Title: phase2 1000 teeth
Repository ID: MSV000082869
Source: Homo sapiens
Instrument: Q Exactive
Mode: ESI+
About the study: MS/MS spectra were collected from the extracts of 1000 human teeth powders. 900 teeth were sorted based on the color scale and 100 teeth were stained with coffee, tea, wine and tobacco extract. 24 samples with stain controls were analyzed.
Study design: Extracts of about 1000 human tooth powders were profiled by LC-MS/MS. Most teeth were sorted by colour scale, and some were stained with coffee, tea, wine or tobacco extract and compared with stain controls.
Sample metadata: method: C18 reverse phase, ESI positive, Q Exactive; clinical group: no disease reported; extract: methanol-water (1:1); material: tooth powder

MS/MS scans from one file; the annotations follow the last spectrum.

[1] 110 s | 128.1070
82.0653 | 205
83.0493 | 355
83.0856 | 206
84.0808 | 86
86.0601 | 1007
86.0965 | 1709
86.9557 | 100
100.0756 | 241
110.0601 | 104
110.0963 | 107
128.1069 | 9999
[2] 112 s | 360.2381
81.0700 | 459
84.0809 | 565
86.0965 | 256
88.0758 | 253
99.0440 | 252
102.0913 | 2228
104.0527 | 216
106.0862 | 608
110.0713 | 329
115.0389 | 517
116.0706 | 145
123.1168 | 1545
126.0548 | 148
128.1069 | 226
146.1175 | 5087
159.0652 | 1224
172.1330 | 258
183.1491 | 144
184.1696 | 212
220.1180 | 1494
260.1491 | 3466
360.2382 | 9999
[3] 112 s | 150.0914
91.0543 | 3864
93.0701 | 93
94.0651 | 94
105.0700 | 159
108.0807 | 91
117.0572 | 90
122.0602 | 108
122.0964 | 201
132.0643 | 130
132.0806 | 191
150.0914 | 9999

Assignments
1 (128.1070): Composition C7H14NO+; not identified further.
Peak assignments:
128.1069 = precursor
110.0963 = C7H12N+ (H2O lost)
100.0756 = C5H10NO+ (C2H4 lost)
86.0965 = C5H12N+ (C2H2O lost)
86.0601 = C4H8NO+ (C3H6 lost)
84.0808 = C5H10N+ (C2H4O lost)
83.0856 = C6H11+ (CH3NO lost)
83.0493 = C5H7O+ (C2H7N lost)
82.0653 = C5H8N+ (C2H6O lost)
2 (360.2381): Likely formula C18H33NO6 ([M+H]+, ion C18H34NO6+).
Peak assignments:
360.2382 = precursor
260.1491 = C12H22NO5+ (C6H12O lost)
220.1180 = C9H18NO5+ (C9H16O lost)
184.1696 = C11H22NO+ (C7H12O5 lost)
172.1330 = C9H18NO2+ (C9H16O4 lost)
159.0652 = C7H11O4+
146.1175 = C7H16NO2+
128.1069 = C7H14NO+
123.1168 = C9H15+
115.0389 = C5H7O3+
106.0862 = C4H12NO2+
102.0913 = C5H12NO+
99.0440 = C5H7O2+
88.0758 = C4H10NO+
86.0965 = C5H12N+
84.0809 = C5H10N+
81.0700 = C6H9+
Chance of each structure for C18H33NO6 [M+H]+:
COC(=O)CCC(=O)OCCOCCN1C(C)(C)CC(O)CC1(C)C (in silico) 0.13
COC(=O)CCC(=O)OC1CC(C)(C)N(OCC(C)(C)O)C(C)(C)C1 0.07
other 0.80
3 (150.0914): Composition C9H12NO+; not identified further.
Peak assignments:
150.0914 = precursor
132.0806 = C9H10N+ (H2O lost)
122.0964 = C8H12N+ (CO lost)
105.0700 = C8H9+ (CH3NO lost)
91.0543 = C7H7+ (C2H5NO lost)
